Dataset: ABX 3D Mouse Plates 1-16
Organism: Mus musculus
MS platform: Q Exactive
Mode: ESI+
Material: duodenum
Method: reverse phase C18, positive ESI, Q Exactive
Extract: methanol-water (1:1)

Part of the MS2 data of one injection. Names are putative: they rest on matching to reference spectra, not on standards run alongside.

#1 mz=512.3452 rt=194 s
**tall, over 30%** 70.0655 [C4H8N+]	72.0811 [C4H10N+]	86.0966 [C5H12N+]	143.1181 [C7H15N2O+]	171.1131 [C8H15N2O2+]	284.1969 [C14H26N3O3+]
**medium, 5 to 30%** 74.0603 [C3H8NO+]	84.0445 [C4H6NO+]	84.0810 [C5H10N+]	102.0549 [C4H8NO2+]	110.0713 [C5H8N3+]	116.0707 [C5H10NO2+]	120.0809 [C8H10N+]	129.1025 [C6H13N2O+]	229.1548 [C11H21N2O3+]	239.1762 [C13H23N2O2+]
**short, up to 5%** 55.0547	87.1000	88.0394	91.9288	104.0526	136.0760 [C8H10NO+]	183.1492	199.1805 [C11H23N2O+]	201.1239	227.1740	369.2892	397.2812
Annotation?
Likely formula C25H45N5O6 ([M+H]+, ion C25H46N5O6+).

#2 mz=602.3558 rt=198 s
**tall, over 30%** 70.0655 [C4H8N+]	86.0966 [C5H12N+]
**medium, 5 to 30%** 72.0811 [C4H10N+]	84.0809 [C5H10N+]	98.0600 [C5H8NO+]	110.0713 [C5H8N3+]	126.0551 [C6H8NO2+]	129.1021 [C6H13N2O+]	136.0758 [C8H10NO+]	183.1493 [C10H19N2O+]	211.1444 [C11H19N2O2+]	233.1285 [C13H17N2O2+]	261.1239 [C14H17N2O3+]	295.1651 [C15H23N2O4+]	392.2194 [C20H30N3O5+]	489.2713 [C25H37N4O6+]
**short, up to 5%** 71.0688	74.0604	84.0444 [C4H6NO+]	87.0999	102.0552	120.0807 [C8H10N+]	195.1132	201.1236	308.1967
Identity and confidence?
Likely formula C31H47N5O7 ([M+H]+, ion C31H48N5O7+).

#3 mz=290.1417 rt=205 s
**tall, over 30%** 132.0115 [C4H6NO2S+]	212.1106 [C11H18NOS+ (C2H6O3 lost)]	273.1155 [C13H21O4S+ (NH3 lost)]	290.1418 [C13H24NO4S+ (precursor)]
**medium, 5 to 30%** 56.0498 [C3H6N+]	67.0546 [C5H7+]	69.0702 [C5H9+]	70.0655 [C4H8N+]	76.0218 [C2H6NS+]	84.0810 [C5H10N+]	86.0059 [C3H4NS+]	86.9900 [C3H3OS+]	91.0543 [C7H7+]	93.0699 [C7H9+]	97.0106 [C5H5S+]	107.0857 [C8H11+]	109.1014 [C8H13+]	135.0805 [C9H11O+]	137.0958 [C9H13O+]	141.0732 [C8H13S+]	151.0578 [C9H11S+]	154.1228 [C9H16NO+]	169.0682 [C9H13OS+]	186.1490 [C10H20NO2+]	195.0840 [C11H15OS+ (C2H9NO3 lost)]	230.1205 [C11H20NO2S+ (C2H4O2 lost)]	244.1364 [C12H22NO2S+ (CH2O2 lost)]	258.1161 [C12H20NO3S+ (CH4O lost)]
Annotation?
Likely formula C13H23NO4S ([M+H]+, ion C13H24NO4S+).
Structure candidates for C13H23NO4S [M+H]+, most likely first: 19% COC(=O)CCCCCCCC1NC(C(=O)O)CS1 (in silico) | 81% not listed

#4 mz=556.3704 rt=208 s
**tall, over 30%** 70.0655 [C4H8N+]	86.0966 [C5H12N+]	187.1443 [C9H19N2O2+]	229.1550 [C11H21N2O3+]
**medium, 5 to 30%** 72.0811 [C4H10N+]	84.0447 [C4H6NO+]	84.0809 [C5H10N+]	110.0713 [C5H8N3+]	120.0806 [C8H10N+]	129.1022 [C6H13N2O+]	215.1395 [C10H19N2O3+]
**short, up to 5%** 56.0499	71.0687	74.0604	101.0711 [C4H9N2O+]	102.0553 [C4H8NO2+]	136.0760	143.1179	183.1499 [C10H19N2O+]	211.1440	230.1585	342.2390
What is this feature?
Likely formula C27H49N5O7 ([M+H]+, ion C27H50N5O7+).

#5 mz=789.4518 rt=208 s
**tall, over 30%** 70.0655 [C4H8N+]	72.0811 [C4H10N+]	84.0810 [C5H10N+]	86.0966 [C5H12N+]	120.0810 [C8H10N+]	129.1023 [C6H13N2O+]	167.0818 [C8H11N2O2+]	185.0917 [C8H13N2O3+]
**medium, 5 to 30%** 84.0445 [C4H6NO+]	110.0714 [C5H8N3+]	143.1179 [C7H15N2O+]	157.0974 [C7H13N2O2+]	171.1133 [C8H15N2O2+]	280.1649 [C14H22N3O3+]	298.1759 [C14H24N3O4+]	332.1594	472.2758
**short, up to 5%** 74.0603 [C3H8NO+]	101.0712	116.0705	169.0970	175.1083 [C7H15N2O3+]	183.1140	185.1647 [C10H21N2O+]	201.1243 [C9H17N2O3+]	270.1811	314.1477	397.2454
What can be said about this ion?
Likely formula C38H60N8O10 ([M+H]+, ion C38H61N8O10+). Likely class: Polypeptides.

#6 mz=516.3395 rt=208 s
**tall, over 30%** 86.0966 [C5H12N+]
**medium, 5 to 30%** 70.0655 [C4H8N+]	72.0811 [C4H10N+]	74.0603 [C3H8NO+]	84.0446 [C4H6NO+]	84.0809 [C5H10N+]	102.0551 [C4H8NO2+]	110.0714 [C5H8N3+]	120.0808 [C8H10N+]	129.1023 [C6H13N2O+]	136.0760 [C8H10NO+]	143.1179 [C7H15N2O+]	171.1125 [C8H15N2O2+]	187.1445 [C9H19N2O2+]	215.1392 [C10H19N2O3+]	233.1501 [C10H21N2O4+]	284.1969 [C14H26N3O3+]
**short, up to 5%** 60.0448	87.1001	91.9298	101.0712 [C4H9N2O+]	116.0705	132.1018	142.1227	197.1284	201.1228	385.2480
Annotation?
Likely formula C24H45N5O7 ([M+H]+, ion C24H46N5O7+). Likely class: Carboxylic acids and derivatives.

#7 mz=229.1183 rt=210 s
**tall, over 30%** 70.0655 [C4H8N+]	86.0966 [C5H12N+]	201.1235 [C9H17N2O3+ (CO lost)]
**medium, 5 to 30%** 84.0810 [C5H10N+]	88.0394 [C3H6NO2+]	112.1123 [C7H14N+]	138.0915 [C8H12NO+ (C2H5NO3 lost)]	141.1022 [C7H13N2O+ (C3H4O3 lost)]	156.1022 [C8H14NO2+ (C2H3NO2 lost)]	183.1125 [C9H15N2O2+ (CH2O2 lost)]
**short, up to 5%** 73.0287	98.0237	100.0394	129.1385	184.0969 [C9H14NO3+ (CH3NO lost)]	202.1271
What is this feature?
Composition C10H17N2O4+; not identified further. Likely class: Carboxylic acids and derivatives.
Structure candidates, most likely first: 6% CC(C)CC1NC(=O)C(CC(=O)O)NC1=O as [M+H]+ | 5% Asp-Ile, CCC(C)C(NC(=O)C(N)CC(=O)O)C(=O)O as [M+H-H2O]+ | 4% aspartylleucine, CC(C)CC(NC(=O)C(N)CC(=O)O)C(=O)O as [M+H-H2O]+ | 85% not listed

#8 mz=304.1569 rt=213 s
**tall, over 30%** 182.1542 [C11H20NO+]	223.1153 [C13H19OS+ (CH7NO3 lost)]	240.1418 [C13H22NOS+ (CH2O2 + H2O lost)]	258.1520 [C13H24NO2S+ (CH2O2 lost)]	286.1471 [C14H24NO3S+ (H2O lost)]	304.1573 [C14H26NO4S+ (precursor)]
**medium, 5 to 30%** 70.0655 [C4H8N+]	72.0811 [C4H10N+]	76.0217 [C2H6NS+]	81.0701 [C6H9+]	84.0810 [C5H10N+]	86.0967 [C5H12N+]	97.0109 [C5H5S+]	97.0648 [C6H9O+]	107.0857 [C8H11+]	110.0711	121.1010 [C9H13+]	129.1021	132.0118 [C4H6NO2S+]	135.1165 [C10H15+]	147.1176 [C11H15+]	157.0956	200.1636	241.1251 [C13H21O2S+ (CH5NO2 lost)]	258.9931	268.8015	287.1304 [C14H23O4S+ (NH3 lost)]	301.1602
Annotation?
Ion formula probably C14H26NO4S+.
Structure candidates for C14H25NO4S [M+H]+, most likely first: 18% O=C(O)CCCCCCCCCC1NC(C(=O)O)CS1 (in silico) | 82% not listed

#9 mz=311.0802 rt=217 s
**tall, over 30%** 108.0444 [C6H6NO+]	156.0114 [C6H6NO2S+]	156.0769 [C6H10N3O2+]	311.0805 [C12H15N4O4S+ (precursor)]
**medium, 5 to 30%** 92.0495 [C6H6N+]	155.0690	218.0232 [C6H8N3O4S+ (C6H7N lost)]	236.0338	245.1033 [C12H13N4O2+ (H2O2S lost)]
**short, up to 5%** 68.0498	110.0600 [C6H8NO+]	127.0502 [C5H7N2O2+]	154.0613 [C6H8N3O2+]	157.0149	157.0809	173.0583	230.0795
Which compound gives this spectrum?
Sulfadimethoxine, C12H14N4O4S, [M+H]+, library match (level 2). SMILES c1cc(S(=O)(=O)Nc2cc(OC)nc(OC)n2)ccc1N Ambiguous: Sulfadoxine (COc1ncnc(NS(=O)(=O)c2ccc(N)cc2)c1OC) fits too.

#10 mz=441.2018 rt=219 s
**tall, over 30%** 177.0548 [C10H9O3+ feruloyl acylium]
**medium, 5 to 30%** 86.0966	145.0285 [C9H5O2+]	265.1546 [C14H21N2O3+ (piece *NCCCCNC(=O)C=Cc1ccc(O)c(OC)c1)]
**short, up to 5%** 70.0655	72.0811	84.0810	89.1075	178.0581	248.1280 [C14H18NO3+ (piece *CCCCNC(=O)C=Cc1ccc(O)c(OC)c1)]	266.1586
Best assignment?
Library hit: Diferuloyl putrescine; C24H28N2O6; [M+H]+; COc1cc(C=CC(=O)NCCCCNC(=O)C=Cc2ccc(O)c(OC)c2)ccc1O.

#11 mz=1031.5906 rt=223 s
**tall, over 30%** 126.0220 [C2H8NO3S+]	462.2673 [C26H40NO4S+]	480.2782 [C26H42NO5S+]
**medium, 5 to 30%** 70.0655 [C4H8N+]	86.0965 [C5H12N+]	159.1167 [C12H15+]	161.1326 [C12H17+]	199.1482 [C15H19+]	208.0646 [C7H14NO4S+]	319.2441	337.2528	355.2636 [C24H35O2+]	481.2809	498.2885 [C26H44NO6S+]
**short, up to 5%** 133.1012	145.1010	147.1167 [C11H15+]	173.1326 [C13H17+]	175.1493	185.1323	213.1640 [C16H21+]	227.1437	300.1264	373.2757	463.2722
Identity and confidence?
Composition C52H91N2O14S2+; not identified further.
Structure candidates for C26H45NO7S [2M+H]+, most likely first: 30% taurohyocholic acid, CC(CCC(=O)NCCS(=O)(=O)O)C1CCC2C3C(O)C(O)C4CC(O)CCC4(C)C3CCC12C | 70% not listed

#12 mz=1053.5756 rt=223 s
**tall, over 30%** 148.0039
**medium, 5 to 30%** 70.0655 [C4H8N+]	86.0966 [C5H12N+]	502.2603	538.2820
**short, up to 5%** 60.9968	85.8772	129.8671	303.0105	339.0645	385.9236	484.2468	493.7005	542.0106	643.0349
Best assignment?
Composition C52H90N2NaO14S2+; not identified further. Likely class: Steroids and steroid derivatives.
Structure candidates for C26H45NO7S [2M+Na]+, most likely first: 13% taurohyocholic acid, CC(CCC(=O)NCCS(=O)(=O)O)C1CCC2C3C(O)C(O)C4CC(O)CCC4(C)C3CCC12C | 7% Taurocholic acid, CC(CCC(=O)NCCS(=O)(=O)O)C1CCC2C3C(O)CC4CC(O)CCC4(C)C3CC(O)C12C | 80% not listed

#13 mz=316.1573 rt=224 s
**tall, over 30%** 132.0115 [C4H6NO2S+]	270.1523 [C14H24NO2S+ (CH2O2 lost)]	316.1578 [C15H26NO4S+ (precursor)]
**medium, 5 to 30%** 67.0545 [C5H7+]	76.0218 [C2H6NS+]	79.0543 [C6H7+]	81.0701 [C6H9+]	86.0060 [C3H4NS+]	91.0543 [C7H7+]	93.0700 [C7H9+]	95.0856 [C7H11+]	97.0108 [C5H5S+]	99.0263 [C5H7S+]	122.0270 [C3H8NO2S+]	131.0854 [C10H11+]	133.1012 [C10H13+]	147.1169 [C11H15+]	149.1326 [C11H17+]	157.1014 [C12H13+]	159.1170 [C12H15+]	175.1116 [C12H15O+]	177.1276 [C12H17O+]	191.0889 [C12H15S+]	194.1543 [C12H20NO+]	209.1000 [C12H17OS+]	212.1646 [C12H22NO2+]	252.1409 [C14H22NOS+ (CH2O2 + H2O lost)]	298.1470 [C15H24NO3S+ (H2O lost)]
What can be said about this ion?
Likely formula C15H25NO4S ([M+H]+, ion C15H26NO4S+).
Structure candidates for C15H25NO4S [M+H]+, most likely first: 11% O=C(O)CCCCCCC=CCCC1NC(C(=O)O)CS1 (in silico) | 89% not listed

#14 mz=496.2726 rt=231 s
**tall, over 30%** 126.0220 [C2H8NO3S+]	335.2370 [C24H31O+]
**medium, 5 to 30%** 86.0965 [C5H12N+]	157.1012 [C12H13+]	159.1170 [C12H15+]	199.1481 [C15H19+]	208.0640 [C7H14NO4S+]	209.1325 [C16H17+]	227.1432 [C16H19O+]	235.1481 [C18H19+]	253.1586 [C18H21O+]	317.2264 [C24H29+]	353.2478 [C24H33O2+]	371.2585 [C24H35O3+]	460.2515 [C26H38NO4S+ (2 H2O lost)]	478.2625 [C26H40NO5S+ (H2O lost)]	496.2730 [C26H42NO6S+ (precursor)]
**short, up to 5%** 85.0649 [C5H9O+]	95.0856 [C7H11+]	145.1012 [C11H13+]	175.1117 [C12H15O+]	183.1167	197.1323	211.1481 [C16H19+]	223.1481 [C17H19+]	225.1641 [C17H21+]	307.2416 [C23H31+]	336.2404
Annotation?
Likely formula C26H41NO6S ([M+H]+, ion C26H42NO6S+). Likely class: Steroids and steroid derivatives.

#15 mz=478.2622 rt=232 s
**tall, over 30%** 70.0655 [C4H8N+]	86.0965 [C5H12N+]	126.0220 [C2H8NO3S+]	335.2368 [C24H31O+]	353.2470 [C24H33O2+]
**medium, 5 to 30%** 72.0811 [C4H10N+]	84.0446 [C4H6NO+]	84.0810 [C5H10N+]	110.0714	120.0808 [C8H10N+]	129.1024	145.1013 [C11H13+]	157.1014 [C12H13+]	159.1172 [C12H15+]	175.1116 [C12H15O+]	183.1168 [C14H15+]	199.1488 [C15H19+]	208.0645 [C7H14NO4S+]	209.1334 [C16H17+]	211.1487 [C16H19+]	227.1429 [C16H19O+]	235.1486 [C18H19+]	253.1586 [C18H21O+]	307.2419 [C23H31+]	317.2261 [C24H29+]	336.2415	460.2517 [C26H38NO4S+ (H2O lost)]	478.2626 [C26H40NO5S+ (precursor)]
Which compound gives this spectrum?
Ion formula probably C26H40NO5S+. Likely class: Steroids and steroid derivatives.

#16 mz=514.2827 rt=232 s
**tall, over 30%** 70.0655 [C4H8N+]	72.0810 [C4H10N+]	86.0965 [C5H12N+]	126.0220 [C2H8NO3S+]	335.2369 [C24H31O+]
**medium, 5 to 30%** 84.0445 [C4H6NO+]	84.0808 [C5H10N+]	102.0550 [C4H8NO2+]	110.0713	120.0810 [C8H10N+]	129.1023	199.1481 [C15H19+]	208.0642 [C7H14NO4S+]	227.1438 [C16H19O+]	253.1595 [C18H21O+]	307.2411 [C23H31+]	317.2270 [C24H29+]	336.2411	353.2478 [C24H33O2+]	460.2536 [C26H38NO4S+ (3 H2O lost)]	478.2641 [C26H40NO5S+ (2 H2O lost)]
**short, up to 5%** 74.0602 [C3H8NO+]	147.1171 [C11H15+]	159.0916	197.1313	235.1482 [C18H19+]	243.1406 [C13H23O2S+]	293.2284
Identity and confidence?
Likely formula C26H43NO7S ([M+H]+, ion C26H44NO7S+). Likely class: Steroids and steroid derivatives.
Structure candidates for C26H43NO7S [M+H]+, most likely first: 18% 7-oxo-taurodeoxycholate, CC(CCC(=O)NCCS(=O)(=O)O)C1CCC2C3C(=O)CC4CC(O)CCC4(C)C3CC(O)C12C | 4% CC(CCC(=O)NCCS(=O)(=O)O)C1CCC2C3C(=O)C(O)C4CC(O)CCC4(C)C3CCC12C (in silico) | 3% CC(CCC(=O)NCCS(=O)(=O)O)C1CC(O)C2=C3CCC4CC(O)CCC4(C)C3CC(O)C21C (in silico) | 75% not listed

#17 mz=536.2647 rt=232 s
**tall, over 30%** 70.0655 [C4H8N+]	86.0965 [C5H12N+]	148.0040	411.2505 [C24H36NaO4+]
**medium, 5 to 30%** 72.0811 [C4H10N+]	84.0445 [C4H6NO+]	84.0808 [C5H10N+]	102.0550 [C4H8NO2+]	110.0715	120.0807 [C8H10N+]	129.1021	518.2555 [C26H41NNaO6S+ (H2O lost)]	536.2606 [C26H43NNaO7S+ (precursor)]
**short, up to 5%** 56.0499	136.0757	143.1175	393.2414	412.2557
What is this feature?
Likely formula C26H43NO7S ([M+Na]+, ion C26H43NNaO7S+).
Structure candidates for C26H43NO7S [M+Na]+, most likely first: 10% 7-oxo-taurodeoxycholate, CC(CCC(=O)NCCS(=O)(=O)O)C1CCC2C3C(=O)CC4CC(O)CCC4(C)C3CC(O)C12C | 90% not listed

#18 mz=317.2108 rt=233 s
**tall, over 30%** 101.0599 [C5H9O2+]	111.0442 [C6H7O2+]	121.0648 [C8H9O+]	129.0547 [C6H9O3+]	181.0854 [C10H13O3+]	189.1638 [C14H21+]	215.1432 [C15H19O+]	317.2108 [C20H29O3+ (precursor)]
**medium, 5 to 30%** 55.0546 [C4H7+]	57.0704 [C4H9+]	67.0545 [C5H7+]	70.0653	79.0545 [C6H7+]	83.0492 [C5H7O+]	84.0805	86.0967	91.0544 [C7H7+]	93.0698 [C7H9+]	98.0633	117.0699 [C9H9+]	129.1025	131.0857 [C10H11+]	133.1020 [C10H13+]	146.0604	163.0750 [C10H11O2+]	173.1321 [C13H17+]	253.1948 [C19H25+ (CH2O2 + H2O lost)]	299.1990
What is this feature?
Precursor ion composition C20H29O3+; no structure assigned.

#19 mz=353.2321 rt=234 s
**tall, over 30%** 83.0493 [C5H7O+]	101.0598 [C5H9O2+]	111.0441 [C6H7O2+]	129.0546 [C6H9O3+]
**medium, 5 to 30%** 55.0548 [C4H7+]	67.0545 [C5H7+]	69.0702 [C5H9+]	70.0655	71.0858 [C5H11+]	81.0701 [C6H9+]	84.0809	91.0543 [C7H7+]	93.0699 [C7H9+]	99.0805 [C6H11O+]	105.0698 [C8H9+]	117.0699 [C9H9+]	119.0857 [C9H11+]	121.0649 [C8H9O+]	131.0855 [C10H11+]	133.1012 [C10H13+]	147.0652 [C6H11O4+]	157.1015 [C12H13+]	173.1326 [C13H17+]	181.0861 [C10H13O3+]	185.0964 [C13H13O+]	189.1639 [C14H21+]	191.1429 [C13H19O+]	317.2110 [C20H29O3+ (2 H2O lost)]
Which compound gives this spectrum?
Level 4: C20H33O5+.

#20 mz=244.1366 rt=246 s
**tall, over 30%** 67.0546 [C5H7+]	73.0110 [C3H5S+]	79.0545 [C6H7+]	81.0702 [C6H9+]	86.0061 [C3H4NS+]	93.0700 [C7H9+]	95.0857 [C7H11+]	121.1013 [C9H13+]	132.0115 [C4H6NO2S+]	140.1436 [C9H18N+]	155.0890 [C9H15S+ (C3H7NO2 lost)]	244.1368 [C12H22NO2S+ (precursor)]
**medium, 5 to 30%** 55.0548 [C4H7+]	56.0499 [C3H6N+]	58.9955 [C2H3S+]	70.0655 [C4H8N+]	76.0218 [C2H6NS+]	82.0655 [C5H8N+]	85.0109 [C4H5S+]	86.9902 [C3H3OS+]	87.0264 [C4H7S+]	88.0217 [C3H6NS+]	97.1013 [C7H13+]	99.0266 [C5H7S+]	105.0008 [C3H5O2S+]	113.0424 [C6H9S+]	116.0529 [C5H10NS+]	198.1313 [C11H20NS+ (CH2O2 lost)]
What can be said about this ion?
Composition C12H22NO2S+; not identified further.

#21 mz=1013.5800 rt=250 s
**tall, over 30%** 126.0221 [C2H8NO3S+]	337.2516	462.2685
**medium, 5 to 30%** 70.0654 [C4H8N+]	86.0967 [C5H12N+]	91.9273	159.1175 [C12H15+]	208.0644 [C7H14NO4S+]	209.1324	227.1435 [C16H19O+]	227.1791 [C17H23+]	319.2421	463.2724	480.2794
**short, up to 5%** 52.0269	72.0812	107.0856 [C8H11+]	120.0810	129.1029 [C6H13N2O+]	138.1156	157.1013 [C12H13+]	164.0388	213.1643 [C16H21+]	338.2572	349.3236	392.2507	734.4931	982.0549
Best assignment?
Composition C52H89N2O13S2+; not identified further. Another ion of the same compound would help confirm this.

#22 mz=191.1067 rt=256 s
**tall, over 30%** 191.1069 [C12H15O2+ (precursor)]
**medium, 5 to 30%** 135.0805 [C9H11O+ (C3H4O lost)]	163.1118 [C11H15O+ (CO lost)]	173.0963 [C12H13O+ (H2O lost)]	176.0831 [C11H12O2+•]
**short, up to 5%** 56.0832	75.9548	105.0698 [C8H9+ (C4H6O2 lost)]	105.9629	111.0443 [C6H7O2+ (C6H8 lost)]	145.1014 [C11H13+ (CH2O2 lost)]	167.9511
Which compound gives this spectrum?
Composition C12H15O2+; not identified further.
